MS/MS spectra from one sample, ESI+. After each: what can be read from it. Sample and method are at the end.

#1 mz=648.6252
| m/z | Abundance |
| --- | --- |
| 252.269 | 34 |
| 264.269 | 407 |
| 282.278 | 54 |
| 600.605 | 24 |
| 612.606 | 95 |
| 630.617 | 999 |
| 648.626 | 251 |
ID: Level 3: Cer 18:1;O2/24:1 | C42H81NO3 | [M+H]+. RT 512 s.
Peak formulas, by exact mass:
- 264.269 C18H34N+
- 282.278 C18H36NO+
- 612.606 C42H78NO+ (loss of 2 H2O)
- 630.617 C42H80NO2+ (loss of H2O)
- 648.626 C42H82NO3+ precursor

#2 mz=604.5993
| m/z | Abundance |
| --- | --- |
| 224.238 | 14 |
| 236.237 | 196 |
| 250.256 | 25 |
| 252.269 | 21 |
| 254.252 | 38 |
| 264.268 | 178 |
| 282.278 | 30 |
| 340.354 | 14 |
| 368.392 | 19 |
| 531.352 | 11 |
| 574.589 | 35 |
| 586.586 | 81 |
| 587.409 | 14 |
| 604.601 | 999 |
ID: Composition C40H78NO2+; not identified further. Likely class: Sphingolipids. Confidence 0.99. RT 515 s.
Peak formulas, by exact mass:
- 224.238 C15H30N+
- 236.237 C16H30N+
- 252.269 C17H34N+
- 264.268 C18H34N+
- 282.278 C18H36NO+
- 574.589 C39H76NO+ (loss of CH2O)
- 604.601 C40H78NO2+ precursor

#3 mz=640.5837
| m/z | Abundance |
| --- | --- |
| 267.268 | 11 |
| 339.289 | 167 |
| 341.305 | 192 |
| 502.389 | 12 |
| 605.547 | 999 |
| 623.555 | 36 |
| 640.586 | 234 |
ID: Likely formula C39H74O5 ([M+NH4]+, ion C39H78NO5+). Likely class: Glycerolipids. Confidence 1.00. RT 516 s.
Peak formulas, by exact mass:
- 339.289 C21H39O3+
- 341.305 C21H41O3+
- 605.547 C39H73O4+ (loss of H2O + NH3)
- 640.586 C39H78NO5+ precursor

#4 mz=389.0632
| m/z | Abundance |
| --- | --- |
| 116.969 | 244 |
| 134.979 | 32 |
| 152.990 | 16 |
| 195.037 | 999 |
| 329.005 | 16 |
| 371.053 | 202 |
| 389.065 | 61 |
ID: Not annotated. RT 520 s.

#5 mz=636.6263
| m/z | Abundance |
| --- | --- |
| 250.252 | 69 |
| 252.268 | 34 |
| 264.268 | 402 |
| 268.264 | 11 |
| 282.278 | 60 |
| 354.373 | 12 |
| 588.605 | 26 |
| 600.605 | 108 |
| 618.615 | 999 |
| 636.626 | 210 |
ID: Fragments are those of a ceramide. Mass fits Cer 18:1;O2/23:0, C41H81NO3, as [M+H]+. RT 525 s.
Peak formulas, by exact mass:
- 250.252 C17H32N+
- 264.268 C18H34N+
- 282.278 C18H36NO+
- 600.605 C41H78NO+ (loss of 2 H2O)
- 618.615 C41H80NO2+ (loss of H2O)
- 636.626 C41H82NO3+ precursor

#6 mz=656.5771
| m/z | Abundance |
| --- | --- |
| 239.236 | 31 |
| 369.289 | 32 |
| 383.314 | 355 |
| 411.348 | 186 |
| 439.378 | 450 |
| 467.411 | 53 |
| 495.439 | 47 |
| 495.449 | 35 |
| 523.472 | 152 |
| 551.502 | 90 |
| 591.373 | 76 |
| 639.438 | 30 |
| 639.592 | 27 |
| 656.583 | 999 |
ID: Level 3: TG 36:0 | C39H74O6 | [M+NH4]+. RT 529 s.
Peak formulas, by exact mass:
- 239.236 C16H31O+
- 383.314 C23H43O4+
- 411.348 C25H47O4+
- 439.378 C27H51O4+
- 467.411 C29H55O4+ (loss of C10H23NO2)
- 495.439 C31H59O4+ (loss of C8H19NO2)
- 523.472 C33H63O4+ (loss of C6H15NO2)
- 551.502 C35H67O4+ (loss of C4H11NO2)
- 656.583 C39H78NO6+ precursor

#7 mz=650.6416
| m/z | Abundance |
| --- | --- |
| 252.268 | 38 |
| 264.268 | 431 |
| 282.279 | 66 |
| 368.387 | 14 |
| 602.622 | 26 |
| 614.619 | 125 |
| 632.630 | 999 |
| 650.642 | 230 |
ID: Cer 18:1;O2/24:0, C42H83NO3, [M+H]+; ceramide by its class-specific fragments. RT 536 s.
Peak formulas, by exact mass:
- 264.268 C18H34N+
- 282.279 C18H36NO+
- 632.630 C42H82NO2+ (loss of H2O)
- 650.642 C42H84NO3+ precursor

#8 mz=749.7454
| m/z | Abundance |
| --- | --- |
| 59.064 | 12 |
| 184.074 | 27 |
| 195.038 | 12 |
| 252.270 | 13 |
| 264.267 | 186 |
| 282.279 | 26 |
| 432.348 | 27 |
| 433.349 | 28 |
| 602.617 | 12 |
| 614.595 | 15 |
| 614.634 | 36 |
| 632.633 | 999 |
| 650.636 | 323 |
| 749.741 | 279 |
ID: Lipid Cer 48:2;O2 (C48H93NO3, [M+NH4]+); chains and positions are not fixed. Confidence 0.91. RT 542 s.
Peak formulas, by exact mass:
- 264.267 C18H34N+
- 632.633 C42H82NO2+ (loss of C6H15NO)
- 749.741 C48H97N2O3+ precursor

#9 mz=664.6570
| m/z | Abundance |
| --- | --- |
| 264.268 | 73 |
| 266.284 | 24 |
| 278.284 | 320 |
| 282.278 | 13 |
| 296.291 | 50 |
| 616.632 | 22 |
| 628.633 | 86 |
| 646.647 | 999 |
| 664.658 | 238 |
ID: Likely formula C43H85NO3 ([M+H]+, ion C43H86NO3+). Likely class: Sphingolipids. Confidence 0.99. RT 545 s.
Peak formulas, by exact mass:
- 264.268 C18H34N+
- 278.284 C19H36N+
- 646.647 C43H84NO2+ (loss of H2O)
- 664.658 C43H86NO3+ precursor

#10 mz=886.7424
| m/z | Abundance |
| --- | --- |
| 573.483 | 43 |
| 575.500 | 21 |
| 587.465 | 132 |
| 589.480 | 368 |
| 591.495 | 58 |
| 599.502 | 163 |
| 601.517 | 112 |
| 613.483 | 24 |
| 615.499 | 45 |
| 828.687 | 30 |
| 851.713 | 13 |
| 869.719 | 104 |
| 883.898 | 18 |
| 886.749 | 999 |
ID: Tentative composition C55H100NO7+. RT 550 s.
Peak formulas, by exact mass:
- 575.500 C37H67O4+
- 587.465 C37H63O5+
- 589.480 C37H65O5+
- 591.495 C37H67O5+
- 599.502 C39H67O4+
- 601.517 C39H69O4+
- 613.483 C39H65O5+
- 615.499 C39H67O5+
- 869.719 C55H97O7+ (loss of NH3)
- 886.749 C55H100NO7+ precursor

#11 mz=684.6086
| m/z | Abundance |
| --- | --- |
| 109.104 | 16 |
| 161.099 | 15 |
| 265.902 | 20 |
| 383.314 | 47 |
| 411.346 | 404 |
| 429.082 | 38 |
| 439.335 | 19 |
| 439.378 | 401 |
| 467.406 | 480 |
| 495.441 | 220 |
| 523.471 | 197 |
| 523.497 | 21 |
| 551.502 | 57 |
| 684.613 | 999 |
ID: [M+NH4]+ of TG 38:0, C41H78O6 (rule-based lipid annotation). RT 551 s.
Peak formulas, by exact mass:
- 383.314 C23H43O4+
- 411.346 C25H47O4+
- 439.378 C27H51O4+
- 467.406 C29H55O4+
- 495.441 C31H59O4+ (loss of C10H23NO2)
- 523.471 C33H63O4+ (loss of C8H19NO2)
- 551.502 C35H67O4+ (loss of C6H15NO2)
- 684.613 C41H82NO6+ precursor

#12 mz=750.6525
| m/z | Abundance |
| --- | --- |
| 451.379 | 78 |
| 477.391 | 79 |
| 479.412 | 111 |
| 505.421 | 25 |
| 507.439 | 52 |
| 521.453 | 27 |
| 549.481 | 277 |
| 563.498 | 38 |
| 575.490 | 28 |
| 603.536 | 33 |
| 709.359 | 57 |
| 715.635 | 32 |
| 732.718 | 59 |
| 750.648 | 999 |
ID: [M+NH4]+ of TG 43:2, C46H84O6 (rule-based lipid annotation). RT 572 s.
Peak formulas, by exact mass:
- 451.379 C28H51O4+
- 477.391 C30H53O4+
- 479.412 C30H55O4+
- 507.439 C32H59O4+
- 521.453 C33H61O4+
- 603.536 C39H71O4+ (loss of C7H17NO2)

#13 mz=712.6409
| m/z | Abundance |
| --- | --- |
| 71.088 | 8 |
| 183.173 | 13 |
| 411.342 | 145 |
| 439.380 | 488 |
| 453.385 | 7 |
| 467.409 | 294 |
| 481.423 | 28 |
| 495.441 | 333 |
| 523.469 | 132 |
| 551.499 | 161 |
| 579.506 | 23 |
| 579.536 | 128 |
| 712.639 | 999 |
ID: Lipid: TG 40:0 (C43H82O6, [M+NH4]+). RT 574 s.
Peak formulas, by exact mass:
- 439.380 C27H51O4+
- 467.409 C29H55O4+
- 481.423 C30H57O4+
- 495.441 C31H59O4+
- 523.469 C33H63O4+ (loss of C10H23NO2)
- 579.536 C37H71O4+ (loss of C6H15NO2)
- 712.639 C43H86NO6+ precursor

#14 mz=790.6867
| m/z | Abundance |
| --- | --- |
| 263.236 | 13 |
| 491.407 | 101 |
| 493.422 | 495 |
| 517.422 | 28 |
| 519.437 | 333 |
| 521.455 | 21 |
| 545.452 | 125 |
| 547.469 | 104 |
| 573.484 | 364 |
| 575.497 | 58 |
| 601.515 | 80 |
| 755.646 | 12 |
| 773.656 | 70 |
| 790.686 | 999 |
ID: Lipid: TG 46:3 (C49H88O6, [M+NH4]+). RT 579 s.
Peak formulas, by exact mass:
- 491.407 C31H55O4+
- 493.422 C31H57O4+
- 517.422 C33H57O4+
- 521.455 C33H61O4+
- 547.469 C35H63O4+
- 790.686 C49H92NO6+ precursor

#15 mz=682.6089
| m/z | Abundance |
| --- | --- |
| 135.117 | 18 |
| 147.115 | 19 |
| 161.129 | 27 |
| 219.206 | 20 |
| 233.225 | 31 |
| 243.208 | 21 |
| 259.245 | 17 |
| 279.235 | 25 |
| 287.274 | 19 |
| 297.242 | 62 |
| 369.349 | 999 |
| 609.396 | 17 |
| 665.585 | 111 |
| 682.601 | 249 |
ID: Lipid CE 18:2;O (C45H76O3, [M+NH4]+); chains and positions are not fixed. Confidence 0.99. RT 581 s.
Peak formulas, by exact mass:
- 297.242 C18H33O3+
- 369.349 C27H45+
- 665.585 C45H77O3+ (loss of NH3)

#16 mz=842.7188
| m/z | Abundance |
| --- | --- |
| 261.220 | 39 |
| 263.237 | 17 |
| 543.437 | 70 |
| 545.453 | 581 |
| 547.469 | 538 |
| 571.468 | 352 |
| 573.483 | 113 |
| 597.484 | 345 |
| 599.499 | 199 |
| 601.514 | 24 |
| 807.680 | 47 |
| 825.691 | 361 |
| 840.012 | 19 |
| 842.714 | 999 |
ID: triacylglycerol; TG 50:5; C53H92O6; [M+NH4]+. Sum composition; the individual chains are not resolved. RT 587 s.
Peak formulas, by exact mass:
- 261.220 C18H29O+
- 545.453 C35H61O4+
- 547.469 C35H63O4+
- 597.484 C39H65O4+
- 842.714 C53H96NO6+ precursor

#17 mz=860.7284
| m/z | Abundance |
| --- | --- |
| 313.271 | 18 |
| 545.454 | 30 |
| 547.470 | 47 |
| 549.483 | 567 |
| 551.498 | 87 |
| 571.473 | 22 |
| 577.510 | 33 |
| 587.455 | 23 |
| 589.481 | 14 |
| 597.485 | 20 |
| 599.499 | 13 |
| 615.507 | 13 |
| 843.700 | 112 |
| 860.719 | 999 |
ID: Unassigned. RT 587 s.

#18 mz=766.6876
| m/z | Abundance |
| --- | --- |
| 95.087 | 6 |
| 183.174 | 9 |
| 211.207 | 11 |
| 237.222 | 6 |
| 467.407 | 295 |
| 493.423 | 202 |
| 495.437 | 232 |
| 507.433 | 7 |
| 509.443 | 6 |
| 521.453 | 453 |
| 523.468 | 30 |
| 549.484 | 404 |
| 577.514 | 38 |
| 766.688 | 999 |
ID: Lipid: TG 44:1 (C47H88O6, [M+NH4]+). RT 589 s.
Peak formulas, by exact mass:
- 467.407 C29H55O4+
- 493.423 C31H57O4+
- 766.688 C47H92NO6+ precursor

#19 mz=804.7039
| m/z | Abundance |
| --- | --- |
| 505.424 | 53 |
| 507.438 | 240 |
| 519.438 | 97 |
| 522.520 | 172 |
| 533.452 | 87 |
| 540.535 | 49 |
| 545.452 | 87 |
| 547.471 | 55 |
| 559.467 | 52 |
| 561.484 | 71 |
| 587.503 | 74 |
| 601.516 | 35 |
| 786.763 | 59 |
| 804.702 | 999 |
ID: Composition C50H94NO6+; not identified further. Likely class: Glycerolipids. Confidence 0.98. RT 589 s.
Peak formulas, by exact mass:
- 505.424 C32H57O4+
- 507.438 C32H59O4+
- 519.438 C33H59O4+
- 540.535 C34H70NO3+
- 547.471 C35H63O4+
- 561.484 C36H65O4+
- 587.503 C38H67O4+
- 601.516 C39H69O4+
- 804.702 C50H94NO6+ precursor

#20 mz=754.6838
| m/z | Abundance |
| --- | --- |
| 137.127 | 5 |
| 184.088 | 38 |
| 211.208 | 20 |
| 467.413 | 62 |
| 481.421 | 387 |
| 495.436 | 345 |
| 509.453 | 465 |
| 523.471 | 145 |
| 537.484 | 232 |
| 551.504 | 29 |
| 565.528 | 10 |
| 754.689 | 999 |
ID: Lipid: TG 43:0 (C46H88O6, [M+NH4]+). RT 597 s.
Peak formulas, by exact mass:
- 467.413 C29H55O4+
- 523.471 C33H63O4+
- 551.504 C35H67O4+
- 754.689 C46H92NO6+ precursor

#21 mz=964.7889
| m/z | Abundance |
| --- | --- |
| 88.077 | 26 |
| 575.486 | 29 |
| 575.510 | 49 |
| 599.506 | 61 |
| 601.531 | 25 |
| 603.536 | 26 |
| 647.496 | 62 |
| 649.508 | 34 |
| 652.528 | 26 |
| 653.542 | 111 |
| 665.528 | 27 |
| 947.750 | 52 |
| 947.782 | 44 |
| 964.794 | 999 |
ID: Not annotated. RT 598 s.

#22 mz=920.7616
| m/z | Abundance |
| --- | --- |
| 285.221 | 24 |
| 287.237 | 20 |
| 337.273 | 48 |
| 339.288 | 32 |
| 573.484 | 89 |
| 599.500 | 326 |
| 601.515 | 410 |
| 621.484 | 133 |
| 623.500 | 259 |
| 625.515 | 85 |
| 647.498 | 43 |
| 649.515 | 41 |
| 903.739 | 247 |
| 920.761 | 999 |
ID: [M+NH4]+ of TG 56:8, C59H98O6 (rule-based lipid annotation). RT 603 s.
Peak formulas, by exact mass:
- 285.221 C20H29O+
- 287.237 C20H31O+
- 337.273 C21H37O3+
- 339.288 C21H39O3+
- 599.500 C39H67O4+
- 601.515 C39H69O4+
- 621.484 C41H65O4+
- 623.500 C41H67O4+
- 625.515 C41H69O4+
- 649.515 C43H69O4+
- 903.739 C59H99O6+ (loss of NH3)
- 920.761 C59H102NO6+ precursor

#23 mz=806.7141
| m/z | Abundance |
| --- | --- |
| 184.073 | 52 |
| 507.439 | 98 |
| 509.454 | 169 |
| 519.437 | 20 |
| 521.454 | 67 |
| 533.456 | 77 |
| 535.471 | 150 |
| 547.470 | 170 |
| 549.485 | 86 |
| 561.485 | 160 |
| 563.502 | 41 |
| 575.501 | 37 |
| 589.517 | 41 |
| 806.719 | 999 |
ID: [M+NH4]+ of TG 47:2, C50H92O6 (rule-based lipid annotation). RT 604 s.
Peak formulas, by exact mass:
- 507.439 C32H59O4+
- 509.454 C32H61O4+
- 521.454 C33H61O4+
- 533.456 C34H61O4+
- 535.471 C34H63O4+
- 547.470 C35H63O4+
- 549.485 C35H65O4+
- 561.485 C36H65O4+
- 563.502 C36H67O4+
- 575.501 C37H67O4+
- 589.517 C38H69O4+
- 806.719 C50H96NO6+ precursor

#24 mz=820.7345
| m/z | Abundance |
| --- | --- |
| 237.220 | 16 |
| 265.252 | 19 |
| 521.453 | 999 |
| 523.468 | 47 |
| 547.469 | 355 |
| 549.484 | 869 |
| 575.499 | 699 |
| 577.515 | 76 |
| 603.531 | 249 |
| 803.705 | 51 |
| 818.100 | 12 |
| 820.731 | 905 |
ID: [M+NH4]+ of TG 48:2, C51H94O6 (rule-based lipid annotation). RT 607 s.
Peak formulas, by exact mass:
- 547.469 C35H63O4+
- 575.499 C37H67O4+
- 603.531 C39H71O4+
- 820.731 C51H98NO6+ precursor

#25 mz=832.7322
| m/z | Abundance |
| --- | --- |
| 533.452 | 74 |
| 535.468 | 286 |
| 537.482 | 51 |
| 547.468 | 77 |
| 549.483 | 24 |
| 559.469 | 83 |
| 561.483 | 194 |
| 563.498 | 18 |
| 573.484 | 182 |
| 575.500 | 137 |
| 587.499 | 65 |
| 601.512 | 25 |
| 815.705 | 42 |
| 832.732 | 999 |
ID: Lipid: TG 49:3 (C52H94O6, [M+NH4]+). RT 607 s.
Peak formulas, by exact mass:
- 535.468 C34H63O4+
- 559.469 C36H63O4+
- 575.500 C37H67O4+
- 832.732 C52H98NO6+ precursor

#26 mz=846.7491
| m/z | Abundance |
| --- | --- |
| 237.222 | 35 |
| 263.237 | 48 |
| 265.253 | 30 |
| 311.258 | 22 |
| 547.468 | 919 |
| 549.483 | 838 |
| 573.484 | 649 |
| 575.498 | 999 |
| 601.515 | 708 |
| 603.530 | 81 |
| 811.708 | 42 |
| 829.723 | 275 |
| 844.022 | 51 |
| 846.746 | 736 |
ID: triacylglycerol; TG 50:3; C53H96O6; [M+NH4]+. RT 609 s.
Peak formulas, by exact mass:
- 263.237 C18H31O+
- 601.515 C39H69O4+
- 829.723 C53H97O6+ (loss of NH3)
- 846.746 C53H100NO6+ precursor

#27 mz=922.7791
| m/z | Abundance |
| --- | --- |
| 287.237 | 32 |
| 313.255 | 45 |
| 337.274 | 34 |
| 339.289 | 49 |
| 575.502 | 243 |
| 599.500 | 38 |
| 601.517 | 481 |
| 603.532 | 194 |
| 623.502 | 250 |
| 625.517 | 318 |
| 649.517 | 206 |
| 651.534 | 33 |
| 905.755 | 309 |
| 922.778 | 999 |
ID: Lipid: TG 56:7 (C59H100O6, [M+NH4]+). RT 615 s.
Peak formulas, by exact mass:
- 287.237 C20H31O+
- 337.274 C21H37O3+
- 339.289 C21H39O3+
- 575.502 C37H67O4+
- 599.500 C39H67O4+
- 601.517 C39H69O4+
- 603.532 C39H71O4+
- 623.502 C41H67O4+
- 625.517 C41H69O4+
- 649.517 C43H69O4+
- 651.534 C43H71O4+
- 905.755 C59H101O6+ (loss of NH3)
- 922.778 C59H104NO6+ precursor

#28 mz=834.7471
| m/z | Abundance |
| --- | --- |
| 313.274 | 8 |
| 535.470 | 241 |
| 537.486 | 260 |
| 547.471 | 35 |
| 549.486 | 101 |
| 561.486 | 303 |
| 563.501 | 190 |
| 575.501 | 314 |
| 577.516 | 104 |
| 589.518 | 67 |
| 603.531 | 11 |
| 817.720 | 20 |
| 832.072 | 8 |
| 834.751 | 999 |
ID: Level 3: TG 49:2 | C52H96O6 | [M+NH4]+. RT 620 s.
Peak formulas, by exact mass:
- 535.470 C34H63O4+
- 537.486 C34H65O4+
- 547.471 C35H63O4+
- 549.486 C35H65O4+
- 561.486 C36H65O4+
- 563.501 C36H67O4+
- 575.501 C37H67O4+
- 577.516 C37H69O4+
- 589.518 C38H69O4+
- 834.751 C52H100NO6+ precursor

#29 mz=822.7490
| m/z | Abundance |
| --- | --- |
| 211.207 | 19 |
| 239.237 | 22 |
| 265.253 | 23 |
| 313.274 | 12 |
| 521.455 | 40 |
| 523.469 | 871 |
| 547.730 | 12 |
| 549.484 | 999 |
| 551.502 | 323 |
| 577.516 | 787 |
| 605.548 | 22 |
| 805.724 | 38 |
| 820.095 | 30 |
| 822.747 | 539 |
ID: Level 3: TG 48:1 | C51H96O6 | [M+NH4]+. RT 622 s.
Peak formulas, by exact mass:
- 521.455 C33H61O4+
- 523.469 C33H63O4+
- 549.484 C35H65O4+
- 551.502 C35H67O4+
- 577.516 C37H69O4+
- 822.747 C51H100NO6+ precursor

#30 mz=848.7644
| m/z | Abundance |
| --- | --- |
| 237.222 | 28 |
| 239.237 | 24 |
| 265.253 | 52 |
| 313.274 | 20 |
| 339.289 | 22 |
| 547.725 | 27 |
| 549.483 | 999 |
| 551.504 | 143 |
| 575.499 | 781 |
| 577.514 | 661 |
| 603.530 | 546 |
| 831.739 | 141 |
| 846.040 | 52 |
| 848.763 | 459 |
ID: Lipid: TG 50:2 (C53H98O6, [M+NH4]+). RT 622 s.
Peak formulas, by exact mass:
- 265.253 C18H33O+
- 551.504 C35H67O4+
- 831.739 C53H99O6+ (loss of NH3)
- 848.763 C53H102NO6+ precursor

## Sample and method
Source: Homo sapiens
Time: 3 months
Treatment: aromatase inhibitor therapy
Clinical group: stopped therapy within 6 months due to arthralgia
Method: positive mode
Material: serum
Data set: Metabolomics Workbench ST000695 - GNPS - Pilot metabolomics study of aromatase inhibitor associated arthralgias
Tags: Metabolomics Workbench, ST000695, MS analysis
